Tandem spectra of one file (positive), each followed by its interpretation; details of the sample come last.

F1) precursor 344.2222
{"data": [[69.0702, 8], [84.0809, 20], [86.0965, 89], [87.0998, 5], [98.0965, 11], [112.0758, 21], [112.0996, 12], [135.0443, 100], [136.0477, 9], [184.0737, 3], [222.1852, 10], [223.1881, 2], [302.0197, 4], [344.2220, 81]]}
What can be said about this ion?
Level 2: Piperolein B | C21H29NO3 | [M+H]+ | c1cc(C=CCCCCCCC(=O)N2CCCCC2)cc2c1OCO2. Compound class: Organoheterocyclic compounds > Benzodioxoles. Elutes at 5.6 min.
Fragment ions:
344.2220 = C21H30NO3+ (precursor)
222.1852 = C14H24NO+ (*C=CCCCCCCC(=O)N1CCCCC1)
135.0443 = C8H7O2+
112.0758 = C6H10NO+ (*C(=O)N1CCCCC1)
98.0965 = C6H12N+
86.0965 = C5H12N+ (*N1CCCCC1)
84.0809 = C5H10N+ tetrahydropyridinium (piperidine type)
69.0702 = C5H9+

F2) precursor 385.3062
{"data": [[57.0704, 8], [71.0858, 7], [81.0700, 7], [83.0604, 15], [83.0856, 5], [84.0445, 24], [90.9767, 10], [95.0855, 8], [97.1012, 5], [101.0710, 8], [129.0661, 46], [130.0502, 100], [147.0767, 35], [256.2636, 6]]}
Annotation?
[M+H]+ of Gln-C16:0 (C21H40N2O4); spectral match. CCCCCCCCCCCCCCCC(=O)NC(CCC(N)=O)C(=O)O Branching and double-bond position are not determined by this spectrum. Elutes at 5.7 min.
Fragment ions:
256.2636 = C16H34NO+
147.0767 = C5H11N2O3+
130.0502 = C5H8NO3+
129.0661 = C5H9N2O2+
101.0710 = C4H9N2O+
97.1012 = C7H13+
95.0855 = C7H11+
84.0445 = C4H6NO+
83.0856 = C6H11+
83.0604 = C4H7N2+
81.0700 = C6H9+

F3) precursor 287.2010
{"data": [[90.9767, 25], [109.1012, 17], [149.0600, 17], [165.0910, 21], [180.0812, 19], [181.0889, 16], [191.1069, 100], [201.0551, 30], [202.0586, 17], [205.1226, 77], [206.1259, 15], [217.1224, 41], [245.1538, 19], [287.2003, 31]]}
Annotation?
Composition C19H27O2+; not identified further. May be an in-source fragment. Elutes at 5.7 min.
Fragment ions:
287.2003 = C19H27O2+ (precursor)
245.1538 = C16H21O2+
217.1224 = C14H17O2+
205.1226 = C13H17O2+
191.1069 = C12H15O2+
165.0910 = C10H13O2+
149.0600 = C9H9O2+
109.1012 = C8H13+

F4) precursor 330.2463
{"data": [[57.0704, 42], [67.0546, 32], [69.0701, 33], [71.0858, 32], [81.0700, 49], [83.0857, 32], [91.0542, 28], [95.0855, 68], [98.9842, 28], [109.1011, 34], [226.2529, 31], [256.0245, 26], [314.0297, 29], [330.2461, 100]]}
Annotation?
Best ion formula, uncertain: C18H36NO2S+. Elutes at 5.7 min.
Fragment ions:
330.2461 = C18H36NO2S+ (precursor)
226.2529 = C15H32N+
109.1011 = C8H13+
95.0855 = C7H11+
91.0542 = C7H7+
83.0857 = C6H11+
81.0700 = C6H9+
71.0858 = C5H11+
69.0701 = C5H9+
67.0546 = C5H7+
57.0704 = C4H9+

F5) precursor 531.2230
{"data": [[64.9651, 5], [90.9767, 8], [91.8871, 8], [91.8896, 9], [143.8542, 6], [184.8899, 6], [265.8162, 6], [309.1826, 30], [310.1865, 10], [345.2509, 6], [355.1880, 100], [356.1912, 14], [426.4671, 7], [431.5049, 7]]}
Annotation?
No confident match or formula. Elutes at 5.8 min.

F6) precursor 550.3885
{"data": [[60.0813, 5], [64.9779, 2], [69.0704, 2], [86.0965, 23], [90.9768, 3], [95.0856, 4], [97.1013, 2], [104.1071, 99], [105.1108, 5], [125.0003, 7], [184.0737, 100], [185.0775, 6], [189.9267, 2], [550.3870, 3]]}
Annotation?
Level 3: LPC 20:1 | C28H56NO7P | [M+H]+. Elutes at 5.9 min.
Fragment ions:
550.3870 = C28H57NO7P+ (precursor)
184.0737 = C5H15NO4P+
125.0003 = C2H6O4P+
104.1071 = C5H14NO+
95.0856 = C7H11+
86.0965 = C5H12N+
60.0813 = C3H10N+

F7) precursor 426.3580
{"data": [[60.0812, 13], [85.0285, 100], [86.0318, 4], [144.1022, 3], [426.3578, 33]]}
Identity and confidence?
Composition C25H48NO4+; not identified further. Likely class: Fatty Acyls. Elutes at 5.7 min.
Fragment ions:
426.3578 = C25H48NO4+ (precursor)
85.0285 = C4H5O2+
60.0812 = C3H10N+

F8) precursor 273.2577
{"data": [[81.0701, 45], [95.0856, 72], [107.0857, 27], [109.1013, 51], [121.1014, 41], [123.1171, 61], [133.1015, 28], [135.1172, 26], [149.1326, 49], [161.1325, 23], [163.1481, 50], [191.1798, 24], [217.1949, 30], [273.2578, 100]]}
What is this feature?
Composition C20H33+; not identified further. Elutes at 5.7 min.
Fragment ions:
273.2578 = C20H33+ (precursor)
217.1949 = C16H25+
191.1798 = C14H23+
163.1481 = C12H19+
161.1325 = C12H17+
149.1326 = C11H17+
135.1172 = C10H15+
133.1015 = C10H13+
123.1171 = C9H15+
121.1014 = C9H13+
109.1013 = C8H13+
107.0857 = C8H11+
95.0856 = C7H11+
81.0701 = C6H9+

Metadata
Sample origin: Homo sapiens
Mass spectrometer: Q Exactive
Study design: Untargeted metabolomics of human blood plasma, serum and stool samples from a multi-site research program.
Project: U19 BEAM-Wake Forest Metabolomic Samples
